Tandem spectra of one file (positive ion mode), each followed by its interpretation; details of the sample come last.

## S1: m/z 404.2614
81.0702 (222, C6H9+), 95.0857 (225, C7H11+), 109.1014 (239, C8H13+), 287.1997 (325, C19H27O2+), 305.2103 (286, C19H29O3+), 315.1974 (286, C20H27O3+), 323.2222 (226, C19H31O4+), 333.2060 (999, C20H29O4+), 334.2101 (262), 351.2168 (989, C20H31O5+)
Annotation?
Likely formula C20H34O7 ([M+NH4]+, ion C20H38NO7+). Retention 4.1 min.

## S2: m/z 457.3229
81.0701 (554, C6H9+), 95.0856 (889, C7H11+), 107.0856 (711, C8H11+), 109.1013 (560, C8H13+), 119.0856 (657, C9H11+), 133.1012 (673, C10H13+), 159.1169 (591, C12H15+), 161.1326 (999, C12H17+), 173.1326 (666, C13H17+), 205.1590 (880, C14H21O+)
Annotation?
Formula only (level 4): C31H40N2O, [M+H]+. Retention 4.1 min.

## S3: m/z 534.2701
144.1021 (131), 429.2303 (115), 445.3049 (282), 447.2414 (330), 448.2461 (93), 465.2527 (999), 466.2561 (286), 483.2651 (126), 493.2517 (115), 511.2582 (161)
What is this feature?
Not annotated. Retention 4.1 min.

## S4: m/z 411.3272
81.0702 (779, C6H9+), 95.0856 (999, C7H11+), 107.0857 (995, C8H11+), 118.0864 (755), 121.1017 (682, C9H13+), 133.1011 (619, C10H13+), 147.1170 (668, C11H15+), 161.1330 (748, C12H17+), 245.1892 (903, C17H25O+), 411.3248 (934, C28H43O2+ (precursor))
Annotation?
Composition C28H43O2+; not identified further. Retention 4.1 min.

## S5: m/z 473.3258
81.0701 (769, C6H9+), 95.0855 (999, C7H11+), 107.0857 (850, C8H11+), 109.1012 (728, C8H13+), 119.0855 (661, C9H11+), 133.1011 (793, C10H13+), 159.1168 (854, C12H15+), 173.1325 (847, C13H17+), 175.1485 (696, C13H19+), 187.1479 (700, C14H19+)
Identity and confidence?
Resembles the [M+H-H2O]+ spectrum of Asiatic Acid (CC1CCC2(C(=O)O)CCC3(C)C(=CCC4C5(C)CC(O)C(O)C(C)(CO)C5CCC43C)C2C1C, m/z 471.3469); the precursor differs by +O -CH2. That gives C29H45O5+. The formula is firmer than the structure. Retention 4.1 min.

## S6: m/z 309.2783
69.0703 (466, C5H9+), 81.0702 (719, C6H9+), 83.0858 (480, C6H11+), 93.0700 (342, C7H9+), 95.0856 (999, C7H11+), 107.0856 (317, C8H11+), 109.1014 (436, C8H13+), 111.0806 (971, C7H11O+), 121.1012 (348, C9H13+), 149.1328 (290, C11H17+)
Which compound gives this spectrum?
Composition C20H37O2+; not identified further. Retention 4.1 min.

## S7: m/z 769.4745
85.0286 (679, C4H5O2+), 95.0856 (703, C7H11+), 97.0285 (639, C5H5O2+), 109.1013 (476, C8H13+), 149.1327 (465, C11H17+), 189.1639 (536, C14H21+), 207.1745 (452, C14H23O+), 421.3444 (537), 439.3565 (999, C30H47O2+), 457.3664 (710, C30H49O3+)
Which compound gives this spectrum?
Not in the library, but it fragments like Cauloside C (CC1(C)CCC2(C(=O)O)CCC3(C)C(=CCC4C5(C)CCC(OC6OCC(O)C(O)C6OC6OC(CO)C(O)C(O)C6O)C(C)(CO)C5CCC43C)C2C1) offset by +2.0157 = +H2. Formula C41H68O13, [M+H]+. The scaffold is a hypothesis. Retention 4.2 min.

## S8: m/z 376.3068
81.0703 (95, C6H9+), 95.0855 (88, C7H11+), 99.0806 (100, C6H11O+), 109.1014 (83, C8H13+), 141.1275 (131, C9H17O+), 169.1223 (113, C10H17O2+), 277.2160 (295, C18H29O2+), 295.2264 (999, C18H31O3+), 296.2297 (223), 313.2371 (236, C18H33O4+)
Identity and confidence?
Likely formula C20H38O5 ([M+NH4]+, ion C20H42NO5+). Class: Fatty Acyls. Retention 4.2 min.

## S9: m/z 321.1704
81.0700 (301, C6H9+), 95.0855 (262, C7H11+), 109.1015 (369, C8H13+), 165.0549 (300, C9H9O3+), 167.0706 (999, C9H11O3+), 205.0861 (740, C12H13O3+), 257.1534 (288, C17H21O2+), 275.1641 (461, C17H23O3+), 285.1489 (580, C18H21O3+), 303.1592 (780, C18H23O4+)
What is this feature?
Composition C18H25O5+; not identified further. Retention 4.2 min.

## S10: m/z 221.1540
58.0657 (313), 81.0701 (321, C6H9+), 109.0649 (999, C7H9O+), 113.0962 (327, C7H13O+), 119.0492 (369, C8H7O+), 175.1483 (383, C13H19+), 178.1225 (357), 185.1329 (558, C14H17+), 203.1433 (626, C14H19O+), 221.1542 (705, C14H21O2+ (precursor))
Which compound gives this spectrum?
Composition C14H21O2+; not identified further. Retention 4.3 min.

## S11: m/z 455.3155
81.0701 (396, C6H9+), 95.0856 (803, C7H11+), 107.0856 (415, C8H11+), 121.1012 (407, C9H13+), 159.1171 (999, C12H15+), 163.1484 (507, C12H19+), 173.1327 (430, C13H17+), 175.1484 (481, C13H19+), 187.1481 (530, C14H19+), 437.3052 (436, C29H41O3+)
Which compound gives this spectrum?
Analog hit: Asiatic Acid | CC1CCC2(C(=O)O)CCC3(C)C(=CCC4C5(C)CC(O)C(O)C(C)(CO)C5CCC43C)C2C1C | [M+H-H2O]+ | delta -16.0313 | -CH4. That gives C29H43O4+. The formula is firmer than the structure. Retention 4.3 min.

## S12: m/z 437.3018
97.1014 (184, C7H13+), 125.0962 (169, C8H13O+), 204.1750 (999, C14H22N+), 205.1783 (144), 267.2067 (819, C15H27N2O2+), 268.2101 (144), 276.1955 (675, C17H26NO2+), 321.2171 (169, C18H29N2O3+), 339.2283 (393, C18H31N2O4+), 437.3014 (609, C24H41N2O5+ (precursor))
What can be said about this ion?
Best ion formula, uncertain: C24H41N2O5+. Retention 4.3 min.

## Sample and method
Source: Mus musculus
Instrument: Q Exactive
Study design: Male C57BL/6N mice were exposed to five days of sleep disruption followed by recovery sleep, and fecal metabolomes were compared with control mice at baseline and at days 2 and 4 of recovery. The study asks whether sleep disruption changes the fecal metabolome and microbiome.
Run details: method: C18 UHPLC, Q Exactive, positive mode; strain: C57BL/6N; material: feces
Project: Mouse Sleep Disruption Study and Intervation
